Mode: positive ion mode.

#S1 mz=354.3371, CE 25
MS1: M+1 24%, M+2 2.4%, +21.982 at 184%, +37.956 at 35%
**Tall, above 20% of base peak** 97.1020 [C7H13+] 83.0861 [C6H11+] 330.9196 111.1174 [C8H15+] 319.2989 336.3230 125.1325 [C9H17+] 354.3372 [precursor] 123.1170 [C9H15+] 95.0860 [C7H11+] 151.0313 161.1337 [C12H17+] 122.8995
**Medium, 5-20%** 78.9785
Annotation: Ion formula C22H44NO2+; adduct and structure open. Eluted at 2.7 min.
Ranked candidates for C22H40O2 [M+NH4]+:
[(E)-nonadec-8-enyl] prop-2-enoate, C=CC(=O)OCCCCCCCC=CCCCCCCCCCC 0.13
other 0.87

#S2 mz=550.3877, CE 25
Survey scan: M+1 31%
**Tall, above 20% of base peak** 184.0738 [C5H15NO4P+] 104.1076 [C5H14NO+] 550.3904 [precursor]
**Medium, 5-20%** 86.0973 [C5H12N+] 532.5226 222.2221 [C15H28N+]
Annotation: [M+H]+ of LPC 20:1, C28H56NO7P (rule-based lipid annotation). Eluted at 2.7 min.

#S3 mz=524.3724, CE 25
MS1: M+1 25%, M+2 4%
**Tall, above 20% of base peak** 184.0736 [C5H15NO4P+] 104.1075 [C5H14NO+] 524.3717 [precursor]
**Medium, 5-20%** 506.3598 86.0971 [C5H12N+]
**Short, below 5%** 193.1795 483.2057 125.0001
Annotation: Lipid: LPC 18:0 (C26H54NO7P, [M+H]+). Branching and the place of the chain on the backbone are not determined. Eluted at 2.8 min.

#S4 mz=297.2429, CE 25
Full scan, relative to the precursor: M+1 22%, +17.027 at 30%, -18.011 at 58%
**Tall, above 20% of base peak** 279.2336 [C18H31O2+ loss of H2O] 81.0706 [C6H9+] 95.0861 [C7H11+] 261.2202 107.0862 [C8H11+]
**Medium, 5-20%** 169.1588 [C11H21O+] 119.8353 147.1168 [C11H15+] 234.1929 83.0862 [C6H11+]
Annotation: Ion formula C18H33O3+; adduct and structure open. Eluted at 2.8 min.

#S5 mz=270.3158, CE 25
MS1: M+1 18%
**Tall, above 20% of base peak** 270.3155 [precursor]
**Medium, 5-20%** 85.1019 [C6H13+]
**Short, below 5%** 252.2046 78.9435
Annotation: Ion formula C18H40N+; adduct and structure open. Eluted at 2.8 min.
Ranked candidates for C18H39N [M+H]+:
Octadecylamine, CCCCCCCCCCCCCCCCCCN 0.14
N,N-dimethylhexadecan-1-amine, CCCCCCCCCCCCCCCCN(C)C 0.08
other 0.78

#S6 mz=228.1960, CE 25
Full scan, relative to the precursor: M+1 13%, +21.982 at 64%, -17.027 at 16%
**Tall, above 20% of base peak** 175.1483 [C13H19+ loss of 2 H2O + NH3] 95.0861 [C7H11+] 109.1016 [C8H13+] 83.0863 [C6H11+] 193.1590 [C13H21O+ loss of H2O + NH3] 81.0707 [C6H9+] 97.1018 [C7H13+] 133.1015 [C10H13+ loss of C3H13NO2] 228.1960 [precursor]
**Medium, 5-20%** 119.0858 [C9H11+] 151.1482 [C11H19+ loss of C2H7NO2] 147.1170 [C11H15+ loss of C2H11NO2] 210.1855 [C13H24NO+ loss of H2O] 211.1691
Annotation: Ion formula C13H26NO2+; adduct and structure open. Eluted at 2.8 min.

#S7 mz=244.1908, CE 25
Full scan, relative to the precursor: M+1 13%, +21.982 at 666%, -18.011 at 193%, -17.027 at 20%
**Tall, above 20% of base peak** 163.1482 [C12H19+ loss of CH7NO3] 226.1799 181.1587 [C12H21O+ loss of CH5NO2] 209.1537 81.0708 [C6H9+] 186.9121 97.1017 [C7H13+] 121.1013 [C9H13+] 83.0863 [C6H11+] 95.0863 [C7H11+] 111.0813 [C7H11O+] 107.0856 [C8H11+] 125.0966 [C8H13O+] 213.2284
Annotation: Ion formula C13H26NO3+; adduct and structure open. Eluted at 2.9 min.

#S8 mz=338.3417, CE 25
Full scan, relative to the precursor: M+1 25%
**Tall, above 20% of base peak** 338.3423 [precursor] 88.1128 [C5H14N+] 303.3058 [C22H39+ loss of H2O + NH3] 83.0863 [C6H11+] 97.1019 [C7H13+] 321.3155 111.1171 [C8H15+]
**Medium, 5-20%** 135.1171 [C10H15+] 95.0862 [C7H11+] 109.1014 [C8H13+] 81.0708 [C6H9+] 149.1327 [C11H17+] 84.8841 269.0485
Annotation: Ion formula C22H44NO+; adduct and structure open. Eluted at 2.9 min.

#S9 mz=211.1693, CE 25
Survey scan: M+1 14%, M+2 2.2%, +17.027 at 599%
**Tall, above 20% of base peak** 95.0862 [C7H11+] 175.1485 [C13H19+ loss of 2 H2O] 109.1017 [C8H13+] 81.0707 [C6H9+] 133.1012 [C10H13+ loss of C3H10O2] 83.0861 [C6H11+] 193.1591 [C13H21O+ loss of H2O] 119.0856 97.1018 [C7H13+] 211.1701 [precursor] 97.0655 [C6H9O+] 93.0705 [C7H9+] 151.1485 [C11H19+ loss of C2H4O2]
**Medium, 5-20%** 147.1173 [C11H15+ loss of C2H8O2]
Annotation: Ion formula C13H23O2+; adduct and structure open. Eluted at 3.0 min.

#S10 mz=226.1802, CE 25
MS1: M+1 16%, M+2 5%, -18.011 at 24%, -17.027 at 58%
**Tall, above 20% of base peak** 226.1801 [precursor] 173.1328 [C13H17+ loss of 2 H2O + NH3] 180.1747 [C12H22N+ loss of CH2O2] 107.0861 [C8H11+] 90.9774 95.0859 [C7H11+] 81.0708 [C6H9+] 209.1537 163.1483 [C12H19+ loss of CH5NO2]
**Medium, 5-20%** 121.1017 [C9H13+] 131.0856 [C10H11+ loss of C3H13NO2] 93.0709 [C7H9+] 198.1865 [C12H24NO+ loss of CO] 97.1013 [C7H13+]
Annotation: Ion formula C13H24NO2+; adduct and structure open. Eluted at 3.0 min.

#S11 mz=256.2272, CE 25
**Tall, above 20% of base peak** 97.1019 [C7H13+] 81.0706 [C6H9+] 95.0860 [C7H11+] 203.1803 [C15H23+ loss of 2 H2O + NH3] 121.1012 [C9H13+] 111.1172 [C8H15+] 247.9186 109.1017 [C8H13+] 205.7713 84.9791
Annotation: Ion formula C15H30NO2+; adduct and structure open. Eluted at 3.0 min.

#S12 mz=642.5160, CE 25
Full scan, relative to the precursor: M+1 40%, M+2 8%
**Tall, above 20% of base peak** 89.0603 [C4H9O2+] 133.0862 [C6H13O3+]
**Medium, 5-20%** 418.1947 85.1024 [C6H13+] 343.3204 226.2478 97.0668
Annotation: Ion C33H72NO10+, likely [M+NH4]+ of C33H68O10; structure open. Eluted at 3.1 min.
Ranked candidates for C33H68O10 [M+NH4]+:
CCCCCCCCCCCCCCCOCCOCCOCCOCCOCCOCCOCCOCCOCCO 0.48
other 0.52

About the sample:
Species: Homo sapiens
Mass spectrometer: Thermo Q Exactive Orbitrap
Run details: a blank or control run
Genotype: control shRNA (shNC)
Material: renal cancer cells
Strain: RCC4
Extract: methanol-chloroform lipid extraction
Method: positive ion mode
Medium: DMEM with 10% fetal bovine serum
Project: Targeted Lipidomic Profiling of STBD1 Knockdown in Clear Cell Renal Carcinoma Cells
